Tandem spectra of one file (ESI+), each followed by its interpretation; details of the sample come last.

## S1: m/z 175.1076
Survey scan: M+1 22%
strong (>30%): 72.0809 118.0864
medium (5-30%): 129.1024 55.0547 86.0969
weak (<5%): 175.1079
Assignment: Gly-Val, C7H14N2O3, [M+H]+, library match (level 2). SMILES CC(C)C(NC(=O)CN)C(=O)O. Elutes at 10.4 min. Collision energy 53.
Peak assignments: 55.0547: C4H7+; 72.0809: C4H10N+ valine immonium; 118.0864: C5H12NO2+ (loss of C2H3NO); 129.1024: C6H13N2O+ (loss of CH2O2); 175.1079: C7H15N2O3+ precursor

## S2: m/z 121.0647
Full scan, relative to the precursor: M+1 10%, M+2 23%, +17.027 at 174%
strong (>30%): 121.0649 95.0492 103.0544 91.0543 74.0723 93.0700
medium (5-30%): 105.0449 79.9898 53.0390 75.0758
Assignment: The ion is C8H9O+. Elutes at 10.8 min. Collision energy 53.
Peak assignments: 53.0390: C4H5+ (loss of C4H4O); 91.0543: C7H7+ (loss of CH2O); 93.0700: C7H9+ (loss of CO); 95.0492: C6H7O+ (loss of C2H2); 103.0544: C8H7+ (loss of H2O); 121.0649: C8H9O+ precursor

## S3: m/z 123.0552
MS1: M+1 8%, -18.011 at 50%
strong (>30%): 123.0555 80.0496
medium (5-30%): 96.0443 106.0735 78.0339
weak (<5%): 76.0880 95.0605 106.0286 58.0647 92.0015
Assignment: The ion is C6H7N2O+. Likely class: Pyridines and derivatives. Elutes at 10.4 min. Collision energy 53.
Peak assignments: 78.0339: C5H4N+ (loss of CH3NO); 80.0496: C5H6N+ (loss of HNCO); 95.0605: C5H7N2+ (loss of CO); 96.0443: C5H6NO+ (loss of HCN); 106.0286: C6H4NO+ (loss of NH3); 123.0555: C6H7N2O+ precursor

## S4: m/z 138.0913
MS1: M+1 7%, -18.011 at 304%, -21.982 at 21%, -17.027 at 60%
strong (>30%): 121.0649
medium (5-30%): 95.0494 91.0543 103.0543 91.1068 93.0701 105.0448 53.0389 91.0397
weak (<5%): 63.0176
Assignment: The ion is C8H12NO+. Elutes at 10.8 min. Collision energy 53.
Peak assignments: 53.0389: C4H5+ (loss of C4H7NO); 91.0543: C7H7+ (loss of CH5NO); 93.0701: C7H9+ (loss of CH3NO); 95.0494: C6H7O+ (loss of C2H5N); 103.0543: C8H7+ (loss of H2O + NH3); 121.0649: C8H9O+ (loss of NH3)

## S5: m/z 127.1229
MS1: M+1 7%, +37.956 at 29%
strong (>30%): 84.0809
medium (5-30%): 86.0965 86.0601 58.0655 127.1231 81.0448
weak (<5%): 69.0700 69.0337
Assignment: C7H15N2+; most likely C7H14N2 as [M+H]+. No structure assigned. Elutes at 10.5 min. Collision energy 53.
Peak assignments: 58.0655: C3H8N+ (loss of C4H7N); 69.0700: C5H9+ (loss of C2H6N2); 84.0809: C5H10N+ (loss of C2H5N); 86.0965: C5H12N+ (loss of C2H3N); 127.1231: C7H15N2+ precursor

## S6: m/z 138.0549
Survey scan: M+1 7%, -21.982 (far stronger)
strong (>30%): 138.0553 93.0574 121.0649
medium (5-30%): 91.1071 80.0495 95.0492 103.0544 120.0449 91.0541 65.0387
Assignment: The ion is C7H8NO2+. Elutes at 10.5 min. Collision energy 53.
Peak assignments: 65.0387: C5H5+ (loss of C2H3NO2); 80.0495: C5H6N+ (loss of C2H2O2); 93.0574: C6H7N+•; 95.0492: C6H7O+ (loss of HNCO); 120.0449: C7H6NO+ (loss of H2O); 138.0553: C7H8NO2+ precursor

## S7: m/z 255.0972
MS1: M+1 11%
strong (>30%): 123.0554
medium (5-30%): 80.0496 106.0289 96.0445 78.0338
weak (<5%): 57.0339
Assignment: Putatively Nicotinamide riboside (C11H15N2O5, [M]+): NC(=O)c1ccc[n+](C2OC(CO)C(O)C2O)c1. Elutes at 10.4 min. Collision energy 53.
Peak assignments: 57.0339: C3H5O+; 78.0338: C5H4N+; 80.0496: C5H6N+; 96.0445: C5H6NO+; 106.0289: C6H4NO+; 123.0554: C6H7N2O+

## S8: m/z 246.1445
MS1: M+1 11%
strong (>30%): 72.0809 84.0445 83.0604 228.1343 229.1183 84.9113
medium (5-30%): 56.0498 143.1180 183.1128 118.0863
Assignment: C10H20N3O4+; most likely C10H19N3O4 as [M+H]+. No structure assigned. Likely class: Carboxylic acids and derivatives. Elutes at 10.6 min. Collision energy 53.
Candidates for C10H19N3O4 [M+H]+, with the chance of each: Glutaminyl-Valine, CC(C)C(NC(=O)C(N)CCC(N)=O)C(=O)O, p=45%; other, p=55%
Peak assignments: 56.0498: C3H6N+; 72.0809: C4H10N+; 83.0604: C4H7N2+; 84.0445: C4H6NO+; 118.0863: C5H12NO2+; 143.1180: C7H15N2O+; 183.1128: C9H15N2O2+ (loss of CH5NO2); 228.1343: C10H18N3O3+ (loss of H2O); 229.1183: C10H17N2O4+ (loss of NH3)

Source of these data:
Sample origin: Mus musculus
Mass spectrometer: Thermo Q Exactive Orbitrap
Dose: 3 µg per mouse
Treatment: intracerebroventricular leptin
Material: duodenum intestinal content
Time: 4 h after injection
Sample: sample source: Intestinal content; treatment group: Leptin
Data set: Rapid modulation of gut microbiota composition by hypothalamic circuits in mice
